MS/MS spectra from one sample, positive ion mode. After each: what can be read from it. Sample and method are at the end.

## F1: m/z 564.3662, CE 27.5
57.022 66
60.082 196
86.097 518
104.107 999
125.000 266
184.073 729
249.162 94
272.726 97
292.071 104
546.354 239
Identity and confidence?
[M+H]+ of PC 20:1, C28H54NO8P.
Annotated peaks: 292.071: C11H17O7P+•; 249.162: C12H26O3P+; 184.073: C5H15NO4P+; 125.000: C2H6O4P+; 104.107: C5H14NO+; 86.097: C5H12N+; 60.082: C3H10N+

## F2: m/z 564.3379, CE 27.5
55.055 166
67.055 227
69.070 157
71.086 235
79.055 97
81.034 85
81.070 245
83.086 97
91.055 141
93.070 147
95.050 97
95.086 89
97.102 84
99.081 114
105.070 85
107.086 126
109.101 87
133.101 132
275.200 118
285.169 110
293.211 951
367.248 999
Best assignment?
Ion C27H50NO11+, likely [M+NH4]+ of C27H46O11; structure open.
Annotated peaks: 367.248: C21H35O5+ (C6H15NO6 lost); 293.211: C18H29O3+; 133.101: C10H13+; 109.101: C8H13+; 107.086: C8H11+; 105.070: C8H9+; 99.081: C6H11O+; 97.102: C7H13+; 95.086: C7H11+; 95.050: C6H7O+; 93.070: C7H9+; 91.055: C7H7+; 83.086: C6H11+; 81.070: C6H9+; 81.034: C5H5O+; 79.055: C6H7+; 71.086: C5H11+; 69.070: C5H9+; 67.055: C5H7+; 55.055: C4H7+

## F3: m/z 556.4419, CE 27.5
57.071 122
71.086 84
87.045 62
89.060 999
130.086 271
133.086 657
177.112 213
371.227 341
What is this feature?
Ion formula C28H62NO9+; adduct and structure open. Likely class: Organooxygen compounds.
Annotated peaks: 371.227: C16H35O9+ (C12H27N lost); 177.112: C8H17O4+; 133.086: C6H13O3+; 89.060: C4H9O2+; 87.045: C4H7O2+; 71.086: C5H11+; 57.071: C4H9+

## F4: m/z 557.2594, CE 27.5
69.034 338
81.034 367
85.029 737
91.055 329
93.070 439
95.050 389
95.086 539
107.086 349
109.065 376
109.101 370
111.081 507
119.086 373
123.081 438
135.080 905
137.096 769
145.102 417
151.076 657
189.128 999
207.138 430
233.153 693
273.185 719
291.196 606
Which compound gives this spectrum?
Best ion formula, uncertain: C27H41O12+.
Annotated peaks: 291.196: C18H27O3+; 273.185: C18H25O2+; 233.153: C15H21O2+; 207.138: C13H19O2+; 189.128: C13H17O+; 151.076: C9H11O2+; 145.102: C11H13+; 137.096: C9H13O+; 135.080: C9H11O+; 123.081: C8H11O+; 119.086: C9H11+; 111.081: C7H11O+; 109.101: C8H13+; 109.065: C7H9O+; 107.086: C8H11+; 95.086: C7H11+; 95.050: C6H7O+; 93.070: C7H9+; 91.055: C7H7+; 85.029: C4H5O2+; 81.034: C5H5O+; 69.034: C4H5O+

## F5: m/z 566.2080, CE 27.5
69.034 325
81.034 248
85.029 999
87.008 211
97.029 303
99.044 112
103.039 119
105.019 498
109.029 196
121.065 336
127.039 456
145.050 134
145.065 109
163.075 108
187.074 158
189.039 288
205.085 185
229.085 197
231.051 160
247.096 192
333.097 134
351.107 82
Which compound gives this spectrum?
Ion C23H36NO15+, likely [M+NH4]+ of C23H32O15; structure open.
Annotated peaks: 231.051: C9H11O7+; 205.085: C12H13O3+; 189.039: C7H9O6+; 163.075: C10H11O2+; 145.065: C10H9O+; 145.050: C6H9O4+; 127.039: C6H7O3+; 121.065: C8H9O+; 109.029: C6H5O2+; 105.019: C3H5O4+; 103.039: C4H7O3+; 99.044: C5H7O2+; 97.029: C5H5O2+; 87.008: C3H3O3+; 85.029: C4H5O2+; 81.034: C5H5O+; 69.034: C4H5O+

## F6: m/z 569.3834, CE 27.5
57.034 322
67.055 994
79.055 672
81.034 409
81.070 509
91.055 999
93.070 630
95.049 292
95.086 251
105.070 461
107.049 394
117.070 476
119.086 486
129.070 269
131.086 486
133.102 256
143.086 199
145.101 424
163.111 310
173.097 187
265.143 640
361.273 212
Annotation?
Ion formula C35H53O6+; adduct and structure open.
Annotated peaks: 173.097: C12H13O+; 145.101: C11H13+; 143.086: C11H11+; 133.102: C10H13+; 131.086: C10H11+; 129.070: C10H9+; 119.086: C9H11+; 117.070: C9H9+; 107.049: C7H7O+; 105.070: C8H9+; 95.086: C7H11+; 95.049: C6H7O+; 93.070: C7H9+; 91.055: C7H7+; 81.070: C6H9+; 81.034: C5H5O+; 79.055: C6H7+; 67.055: C5H7+; 57.034: C3H5O+

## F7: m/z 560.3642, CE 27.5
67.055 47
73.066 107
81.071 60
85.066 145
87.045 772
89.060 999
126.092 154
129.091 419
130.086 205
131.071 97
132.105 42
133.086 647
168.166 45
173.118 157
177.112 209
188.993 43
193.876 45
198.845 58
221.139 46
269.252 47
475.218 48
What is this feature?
Ion formula C25H54NO12+; adduct and structure open. Likely class: Organooxygen compounds.
Annotated peaks: 221.139: C10H21O5+; 177.112: C8H17O4+; 173.118: C9H17O3+; 133.086: C6H13O3+; 131.071: C6H11O3+; 129.091: C7H13O2+; 89.060: C4H9O2+; 87.045: C4H7O2+; 85.066: C5H9O+; 81.071: C6H9+; 73.066: C4H9O+; 67.055: C5H7+

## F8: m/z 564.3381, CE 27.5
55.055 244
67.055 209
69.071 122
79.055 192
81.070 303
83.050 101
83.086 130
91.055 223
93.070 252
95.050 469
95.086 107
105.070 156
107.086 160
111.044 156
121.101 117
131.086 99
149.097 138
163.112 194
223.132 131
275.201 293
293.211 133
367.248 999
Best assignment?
Ion C27H50NO11+, likely [M+NH4]+ of C27H46O11; structure open.
Annotated peaks: 367.248: C21H35O5+ (C6H15NO6 lost); 293.211: C18H29O3+; 275.201: C18H27O2+; 163.112: C11H15O+; 149.097: C10H13O+; 131.086: C10H11+; 121.101: C9H13+; 111.044: C6H7O2+; 107.086: C8H11+; 105.070: C8H9+; 95.086: C7H11+; 95.050: C6H7O+; 93.070: C7H9+; 91.055: C7H7+; 83.086: C6H11+; 83.050: C5H7O+; 81.070: C6H9+; 79.055: C6H7+; 69.071: C5H9+; 67.055: C5H7+; 55.055: C4H7+

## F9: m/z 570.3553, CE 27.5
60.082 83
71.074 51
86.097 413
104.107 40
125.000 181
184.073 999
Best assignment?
[M+H]+ of LPC 22:5, C30H52NO7P (rule-based lipid annotation).
Annotated peaks: 184.073: C5H15NO4P+; 125.000: C2H6O4P+; 104.107: C5H14NO+; 86.097: C5H12N+; 60.082: C3H10N+

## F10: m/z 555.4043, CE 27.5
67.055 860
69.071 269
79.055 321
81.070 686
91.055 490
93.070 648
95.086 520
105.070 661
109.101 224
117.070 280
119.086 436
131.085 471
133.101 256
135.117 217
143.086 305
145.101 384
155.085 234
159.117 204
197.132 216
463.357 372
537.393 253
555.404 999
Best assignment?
Ion formula C35H55O5+; adduct and structure open.
Annotated peaks: 555.404: C35H55O5+ (precursor); 463.357: C32H47O2+ (C3H8O3 lost); 197.132: C15H17+; 159.117: C12H15+; 155.085: C12H11+; 145.101: C11H13+; 143.086: C11H11+; 135.117: C10H15+; 133.101: C10H13+; 131.085: C10H11+; 119.086: C9H11+; 117.070: C9H9+; 109.101: C8H13+; 105.070: C8H9+; 95.086: C7H11+; 93.070: C7H9+; 91.055: C7H7+; 81.070: C6H9+; 79.055: C6H7+; 69.071: C5H9+; 67.055: C5H7+

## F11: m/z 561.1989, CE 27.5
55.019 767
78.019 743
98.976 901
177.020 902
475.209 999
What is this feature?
Not annotated.

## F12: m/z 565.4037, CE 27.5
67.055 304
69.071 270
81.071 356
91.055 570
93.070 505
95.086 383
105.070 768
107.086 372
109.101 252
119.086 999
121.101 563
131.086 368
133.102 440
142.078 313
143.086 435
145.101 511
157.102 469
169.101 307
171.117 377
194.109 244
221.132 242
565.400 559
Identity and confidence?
No confident match or formula.

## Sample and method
Organism listed for the study: Physcomitrium patens
MS platform: Q Exactive
Project: Reference metabolome of Physcomitrium patens, several tissues, redundant spectra removed
